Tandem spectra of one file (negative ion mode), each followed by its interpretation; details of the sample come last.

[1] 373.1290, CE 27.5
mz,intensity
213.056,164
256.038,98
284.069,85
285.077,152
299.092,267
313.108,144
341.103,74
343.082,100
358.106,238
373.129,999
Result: The ion is C20H21O7-. Estimated probability 1.00.
Annotated peaks: 373.129: C20H21O7- precursor | 358.106: C19H18O7-• | 343.082: C18H15O7- (C2H6 lost) | 341.103: C19H17O6- (CH4O lost) | 313.108: C18H17O5- (C2H4O2 lost) | 299.092: C17H15O5- (C3H6O2 lost) | 285.077: C16H13O5- (C4H8O2 lost) | 284.069: C16H12O5-• | 256.038: C14H8O5-• | 213.056: C13H9O3- (C7H12O4 lost)

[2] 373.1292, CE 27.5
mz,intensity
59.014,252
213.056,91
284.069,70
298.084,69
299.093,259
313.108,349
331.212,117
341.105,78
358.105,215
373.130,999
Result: The ion is C20H21O7-. Estimated probability 0.97.
Annotated peaks: 373.130: C20H21O7- precursor | 358.105: C19H18O7-• | 341.105: C19H17O6- (CH4O lost) | 313.108: C18H17O5- (C2H4O2 lost) | 299.093: C17H15O5- (C3H6O2 lost) | 284.069: C16H12O5-• | 213.056: C13H9O3- (C7H12O4 lost) | 59.014: C2H3O2-

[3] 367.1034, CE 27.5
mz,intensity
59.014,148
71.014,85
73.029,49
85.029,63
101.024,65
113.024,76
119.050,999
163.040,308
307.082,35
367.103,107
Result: Ion C17H19O9-, likely [M-H]- of C17H20O9; structure open. Estimated probability 0.97.
Annotated peaks: 367.103: C17H19O9- precursor | 163.040: C9H7O3- | 119.050: C8H7O- | 113.024: C5H5O3- | 101.024: C4H5O3- | 85.029: C4H5O2- | 73.029: C3H5O2- | 71.014: C3H3O2- | 59.014: C2H3O2-

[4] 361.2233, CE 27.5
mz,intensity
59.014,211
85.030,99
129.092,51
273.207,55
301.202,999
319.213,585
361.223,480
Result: The ion is C18H33O7-. Estimated probability 1.00.
Annotated peaks: 361.223: C18H33O7- precursor | 319.213: C16H31O6- (C2H2O lost) | 301.202: C16H29O5- (C2H4O2 lost) | 273.207: C15H29O4- (C3H4O3 lost) | 129.092: C7H13O2- | 85.030: C4H5O2- | 59.014: C2H3O2-

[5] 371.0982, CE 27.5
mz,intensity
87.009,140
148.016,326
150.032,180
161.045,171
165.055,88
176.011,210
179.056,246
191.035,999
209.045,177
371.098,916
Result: The ion is C16H19O10-. Estimated probability 1.00.
Annotated peaks: 371.098: C16H19O10- precursor | 191.035: C10H7O4- (C6H12O6 lost) | 179.056: C6H11O6- (C10H8O4 lost) | 165.055: C9H9O3- | 150.032: C8H6O3-• | 87.009: C3H3O3-

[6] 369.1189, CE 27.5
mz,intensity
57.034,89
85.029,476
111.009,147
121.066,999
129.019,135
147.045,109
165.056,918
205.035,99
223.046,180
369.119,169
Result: Ion C17H21O9-, likely [M-H]- of C17H22O9; structure open. Estimated probability 0.93.
Annotated peaks: 369.119: C17H21O9- precursor | 223.046: C7H11O8- (C10H10O lost) | 205.035: C7H9O7- (C10H12O2 lost) | 165.056: C9H9O3- | 147.045: C9H7O2- | 129.019: C5H5O4- | 121.066: C8H9O- | 111.009: C5H3O3- | 85.029: C4H5O2- | 57.034: C3H5O-

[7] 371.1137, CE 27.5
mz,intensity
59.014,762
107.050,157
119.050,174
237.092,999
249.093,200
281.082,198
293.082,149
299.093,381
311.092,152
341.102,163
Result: The ion is C20H19O7-. Estimated probability 1.00.
Annotated peaks: 311.092: C18H15O5- (C2H4O2 lost) | 299.093: C17H15O5- (C3H4O2 lost) | 293.082: C18H13O4- (C2H6O3 lost) | 281.082: C17H13O4- (C3H6O3 lost) | 249.093: C17H13O2- (C3H6O5 lost) | 237.092: C16H13O2- (C4H6O5 lost) | 119.050: C8H7O- | 107.050: C7H7O- | 59.014: C2H3O2-

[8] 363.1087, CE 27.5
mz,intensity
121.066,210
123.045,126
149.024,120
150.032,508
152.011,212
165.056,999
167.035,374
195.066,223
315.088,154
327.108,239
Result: The ion is C18H19O8-. Estimated probability 1.00.
Annotated peaks: 315.088: C17H15O6- (CH4O2 lost) | 195.066: C10H11O4- (C8H8O4 lost) | 167.035: C8H7O4- (C10H12O4 lost) | 165.056: C9H9O3- (C9H10O5 lost) | 152.011: C7H4O4-• | 150.032: C8H6O3-• | 149.024: C8H5O3- | 123.045: C7H7O2- | 121.066: C8H9O-

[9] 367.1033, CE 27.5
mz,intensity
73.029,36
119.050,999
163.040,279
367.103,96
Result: Ion C17H19O9-, likely [M-H]- of C17H20O9; structure open. Estimated probability 1.00.
Annotated peaks: 367.103: C17H19O9- precursor | 163.040: C9H7O3- | 119.050: C8H7O-

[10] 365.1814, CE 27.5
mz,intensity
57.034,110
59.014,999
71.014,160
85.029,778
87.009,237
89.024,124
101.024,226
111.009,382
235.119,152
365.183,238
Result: Ion formula probably C16H29O9-. Estimated probability 0.76.
Annotated peaks: 365.183: C16H29O9- precursor | 235.119: C10H19O6- (C6H10O3 lost) | 111.009: C5H3O3- | 101.024: C4H5O3- | 89.024: C3H5O3- | 87.009: C3H3O3- | 85.029: C4H5O2- | 71.014: C3H3O2- | 59.014: C2H3O2- | 57.034: C3H5O-

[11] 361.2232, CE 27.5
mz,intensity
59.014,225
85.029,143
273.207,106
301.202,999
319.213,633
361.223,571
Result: The ion is C18H33O7-. Estimated probability 1.00.
Annotated peaks: 361.223: C18H33O7- precursor | 319.213: C16H31O6- (C2H2O lost) | 301.202: C16H29O5- (C2H4O2 lost) | 273.207: C15H29O4- (C3H4O3 lost) | 85.029: C4H5O2- | 59.014: C2H3O2-

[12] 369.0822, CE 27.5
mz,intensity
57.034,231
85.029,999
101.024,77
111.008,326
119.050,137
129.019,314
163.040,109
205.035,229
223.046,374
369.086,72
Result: Ion C16H17O10-, likely [M-H]- of C16H18O10; structure open. Estimated probability 1.00.
Annotated peaks: 369.086: C16H17O10- precursor | 223.046: C7H11O8- (C9H6O2 lost) | 205.035: C7H9O7- (C9H8O3 lost) | 163.040: C9H7O3- | 129.019: C5H5O4- | 119.050: C8H7O- | 111.008: C5H3O3- | 101.024: C4H5O3- | 85.029: C4H5O2- | 57.034: C3H5O-
Possible structures for C16H18O10 [M-H]- (probability): 0.09 COC(C(O)C(=O)O)C(O)C(OC(=O)C=Cc1ccc(O)cc1)C(=O)O (in silico) | 0.04 COC(C(OC(=O)C=Cc1ccc(O)cc1)C(=O)O)C(O)C(O)C(=O)O (in silico) | 0.87 not listed

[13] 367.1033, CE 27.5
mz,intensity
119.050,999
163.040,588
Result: Ion C17H19O9-, likely [M-H]- of C17H20O9; structure open. Estimated probability 1.00.
Annotated peaks: 163.040: C9H7O3- | 119.050: C8H7O-

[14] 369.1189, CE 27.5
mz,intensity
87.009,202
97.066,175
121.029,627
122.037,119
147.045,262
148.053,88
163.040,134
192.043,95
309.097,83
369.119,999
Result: The ion is C17H21O9-. Estimated probability 0.98.
Annotated peaks: 369.119: C17H21O9- precursor | 192.043: C10H8O4-• | 163.040: C9H7O3- | 148.053: C9H8O2-• | 147.045: C9H7O2- | 122.037: C7H6O2-• | 121.029: C7H5O2- | 97.066: C6H9O- | 87.009: C3H3O3-

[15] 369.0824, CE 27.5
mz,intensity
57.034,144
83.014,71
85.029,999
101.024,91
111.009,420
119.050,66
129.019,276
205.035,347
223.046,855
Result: Ion C16H17O10-, likely [M-H]- of C16H18O10; structure open. Estimated probability 1.00.
Annotated peaks: 223.046: C7H11O8- (C9H6O2 lost) | 205.035: C7H9O7- (C9H8O3 lost) | 129.019: C5H5O4- | 119.050: C8H7O- | 111.009: C5H3O3- | 101.024: C4H5O3- | 85.029: C4H5O2- | 83.014: C4H3O2- | 57.034: C3H5O-
Possible structures for C16H18O10 [M-H]- (probability): 0.09 COC(C(O)C(=O)O)C(O)C(OC(=O)C=Cc1ccc(O)cc1)C(=O)O (in silico) | 0.04 COC(C(OC(=O)C=Cc1ccc(O)cc1)C(=O)O)C(O)C(O)C(=O)O (in silico) | 0.87 not listed

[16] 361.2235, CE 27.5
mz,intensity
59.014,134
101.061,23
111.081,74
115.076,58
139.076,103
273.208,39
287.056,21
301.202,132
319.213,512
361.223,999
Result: The ion is C18H33O7-. Estimated probability 1.00.
Annotated peaks: 361.223: C18H33O7- precursor | 319.213: C16H31O6- (C2H2O lost) | 301.202: C16H29O5- (C2H4O2 lost) | 273.208: C15H29O4- (C3H4O3 lost) | 139.076: C8H11O2- | 115.076: C6H11O2- | 111.081: C7H11O- | 101.061: C5H9O2- | 59.014: C2H3O2-

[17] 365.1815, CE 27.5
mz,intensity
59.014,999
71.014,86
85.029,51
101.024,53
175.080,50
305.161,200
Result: The ion is C16H29O9-. Estimated probability 1.00.
Annotated peaks: 305.161: C14H25O7- (C2H4O2 lost) | 101.024: C4H5O3- | 85.029: C4H5O2- | 71.014: C3H3O2- | 59.014: C2H3O2-

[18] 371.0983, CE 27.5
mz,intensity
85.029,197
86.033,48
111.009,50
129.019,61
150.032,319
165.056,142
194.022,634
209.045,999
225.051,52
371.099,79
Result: Ion C16H19O10-, likely [M-H]- of C16H20O10; structure open. Estimated probability 0.98.
Annotated peaks: 371.099: C16H19O10- precursor | 209.045: C10H9O5- (C6H10O5 lost) | 194.022: C9H6O5-• | 165.056: C9H9O3- | 150.032: C8H6O3-• | 129.019: C5H5O4- | 111.009: C5H3O3- | 85.029: C4H5O2-

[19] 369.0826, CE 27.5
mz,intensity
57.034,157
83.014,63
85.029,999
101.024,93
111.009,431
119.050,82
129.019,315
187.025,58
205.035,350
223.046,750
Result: Ion C16H17O10-, likely [M-H]- of C16H18O10; structure open. Estimated probability 1.00.
Annotated peaks: 223.046: C7H11O8- (C9H6O2 lost) | 205.035: C7H9O7- (C9H8O3 lost) | 187.025: C7H7O6- (C9H10O4 lost) | 129.019: C5H5O4- | 119.050: C8H7O- | 111.009: C5H3O3- | 101.024: C4H5O3- | 85.029: C4H5O2- | 83.014: C4H3O2- | 57.034: C3H5O-
Possible structures for C16H18O10 [M-H]- (probability): 0.09 COC(C(O)C(=O)O)C(O)C(OC(=O)C=Cc1ccc(O)cc1)C(=O)O (in silico) | 0.04 COC(C(OC(=O)C=Cc1ccc(O)cc1)C(=O)O)C(O)C(O)C(=O)O (in silico) | 0.87 not listed

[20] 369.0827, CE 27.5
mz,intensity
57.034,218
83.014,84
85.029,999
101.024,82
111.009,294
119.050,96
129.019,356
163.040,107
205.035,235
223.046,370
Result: Ion C16H17O10-, likely [M-H]- of C16H18O10; structure open. Estimated probability 1.00.
Annotated peaks: 223.046: C7H11O8- (C9H6O2 lost) | 205.035: C7H9O7- (C9H8O3 lost) | 163.040: C9H7O3- | 129.019: C5H5O4- | 119.050: C8H7O- | 111.009: C5H3O3- | 101.024: C4H5O3- | 85.029: C4H5O2- | 83.014: C4H3O2- | 57.034: C3H5O-
Possible structures for C16H18O10 [M-H]- (probability): 0.09 COC(C(O)C(=O)O)C(O)C(OC(=O)C=Cc1ccc(O)cc1)C(=O)O (in silico) | 0.04 COC(C(OC(=O)C=Cc1ccc(O)cc1)C(=O)O)C(O)C(O)C(=O)O (in silico) | 0.87 not listed

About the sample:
Source given for the study: Selaginella moellendorffii
MS platform: Q Exactive
Study: Reference metabolome of Selaginella moellendorffii, several tissues, redundant spectra removed
